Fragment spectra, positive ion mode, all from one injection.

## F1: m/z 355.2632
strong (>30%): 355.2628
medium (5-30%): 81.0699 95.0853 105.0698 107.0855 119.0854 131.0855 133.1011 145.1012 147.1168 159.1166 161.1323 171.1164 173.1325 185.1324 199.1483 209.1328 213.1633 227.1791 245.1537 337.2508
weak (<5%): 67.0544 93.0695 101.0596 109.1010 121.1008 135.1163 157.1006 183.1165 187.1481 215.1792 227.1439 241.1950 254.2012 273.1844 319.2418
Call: The ion is C24H35O2+. Likely class: Steroids and steroid derivatives. RT = 5.0 min.
Annotated peaks: m/z 67.0544 C5H7+ | m/z 81.0699 C6H9+ | m/z 93.0695 C7H9+ | m/z 95.0853 C7H11+ | m/z 101.0596 C5H9O2+ | m/z 105.0698 C8H9+ | m/z 107.0855 C8H11+ | m/z 109.1010 C8H13+ | m/z 119.0854 C9H11+ | m/z 121.1008 C9H13+ | m/z 131.0855 C10H11+ | m/z 133.1011 C10H13+ | m/z 135.1163 C10H15+ | m/z 145.1012 C11H13+ | m/z 147.1168 C11H15+ | m/z 157.1006 C12H13+ | m/z 159.1166 C12H15+ | m/z 161.1323 C12H17+ | m/z 171.1164 C13H15+ | m/z 173.1325 C13H17+ | m/z 183.1165 C14H15+ | m/z 185.1324 C14H17+ | m/z 187.1481 C14H19+ | m/z 199.1483 C15H19+ | m/z 209.1328 C16H17+ | m/z 213.1633 C16H21+ | m/z 215.1792 C16H23+ | m/z 227.1791 C17H23+ | m/z 241.1950 C18H25+ | m/z 245.1537 C16H21O2+ | m/z 273.1844 C18H25O2+ (C6H10 lost) | m/z 319.2418 C24H31+ (2 H2O lost) | m/z 355.2628 C24H35O2+ (precursor)

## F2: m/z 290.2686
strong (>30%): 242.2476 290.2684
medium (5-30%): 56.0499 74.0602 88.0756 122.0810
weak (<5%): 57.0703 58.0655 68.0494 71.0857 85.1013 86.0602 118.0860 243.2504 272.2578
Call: The ion is C16H36NO3+. Likely class: Organonitrogen compounds. RT = 5.1 min.
Annotated peaks: m/z 56.0499 C3H6N+ | m/z 57.0703 C4H9+ | m/z 58.0655 C3H8N+ | m/z 71.0857 C5H11+ | m/z 74.0602 C3H8NO+ | m/z 88.0756 C4H10NO+ | m/z 118.0860 C5H12NO2+ | m/z 122.0810 C4H12NO3+ | m/z 242.2476 C15H32NO+ (CH4O2 lost) | m/z 272.2578 C16H34NO2+ (H2O lost) | m/z 290.2684 C16H36NO3+ (precursor)

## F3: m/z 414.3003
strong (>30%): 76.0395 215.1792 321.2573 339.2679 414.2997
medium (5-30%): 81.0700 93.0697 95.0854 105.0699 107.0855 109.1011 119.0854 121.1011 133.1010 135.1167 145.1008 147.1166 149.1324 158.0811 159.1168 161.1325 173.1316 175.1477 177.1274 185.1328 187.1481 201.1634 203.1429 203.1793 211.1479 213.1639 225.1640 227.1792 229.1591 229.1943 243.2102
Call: The ion is C26H40NO3+. Likely class: Steroids and steroid derivatives. RT = 5.1 min.
Annotated peaks: m/z 76.0395 C2H6NO2+ | m/z 81.0700 C6H9+ | m/z 93.0697 C7H9+ | m/z 95.0854 C7H11+ | m/z 105.0699 C8H9+ | m/z 107.0855 C8H11+ | m/z 109.1011 C8H13+ | m/z 119.0854 C9H11+ | m/z 121.1011 C9H13+ | m/z 133.1010 C10H13+ | m/z 135.1167 C10H15+ | m/z 145.1008 C11H13+ | m/z 147.1166 C11H15+ | m/z 149.1324 C11H17+ | m/z 158.0811 C7H12NO3+ | m/z 159.1168 C12H15+ | m/z 161.1325 C12H17+ | m/z 173.1316 C13H17+ | m/z 175.1477 C13H19+ | m/z 177.1274 C12H17O+ | m/z 185.1328 C14H17+ | m/z 187.1481 C14H19+ | m/z 201.1634 C15H21+ | m/z 203.1429 C14H19O+ | m/z 203.1793 C15H23+ | m/z 211.1479 C16H19+ | m/z 213.1639 C16H21+ | m/z 215.1792 C16H23+ | m/z 225.1640 C17H21+ | m/z 227.1792 C17H23+ | m/z 229.1591 C16H21O+ | m/z 229.1943 C17H25+ | m/z 243.2102 C18H27+ | m/z 321.2573 C24H33+ (C2H7NO3 lost) | m/z 339.2679 C24H35O+ (C2H5NO2 lost) | m/z 414.2997 C26H40NO3+ (precursor)

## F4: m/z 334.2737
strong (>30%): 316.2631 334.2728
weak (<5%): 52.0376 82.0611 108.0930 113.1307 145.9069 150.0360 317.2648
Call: The ion is C21H36NO2+. RT = 5.1 min.
Annotated peaks: m/z 316.2631 C21H34NO+ (H2O lost) | m/z 334.2728 C21H36NO2+ (precursor)

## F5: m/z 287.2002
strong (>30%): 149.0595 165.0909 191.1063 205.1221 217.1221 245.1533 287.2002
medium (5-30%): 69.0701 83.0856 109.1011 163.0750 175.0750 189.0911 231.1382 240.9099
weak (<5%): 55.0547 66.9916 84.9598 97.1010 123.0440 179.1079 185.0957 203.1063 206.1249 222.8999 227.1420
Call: The ion is C19H27O2+. Likely class: Prenol lipids. RT = 5.2 min.
Annotated peaks: m/z 69.0701 C5H9+ | m/z 83.0856 C6H11+ | m/z 109.1011 C8H13+ | m/z 149.0595 C9H9O2+ | m/z 163.0750 C10H11O2+ | m/z 165.0909 C10H13O2+ | m/z 175.0750 C11H11O2+ | m/z 189.0911 C12H13O2+ (C7H14 lost) | m/z 191.1063 C12H15O2+ (C7H12 lost) | m/z 203.1063 C13H15O2+ (C6H12 lost) | m/z 205.1221 C13H17O2+ (C6H10 lost) | m/z 217.1221 C14H17O2+ (C5H10 lost) | m/z 231.1382 C15H19O2+ (C4H8 lost) | m/z 245.1533 C16H21O2+ (C3H6 lost) | m/z 287.2002 C19H27O2+ (precursor)

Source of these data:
Source: Homo sapiens
Instrument: Q Exactive
Sample: material: blood plasma; sampling clock time: 17:20; time: Visit1; extract: methanol-water (4:1); clinical group: sleep deprivation; method: C18 positive mode Q Exactive
Data set: ONR Primary - Human-Plasma
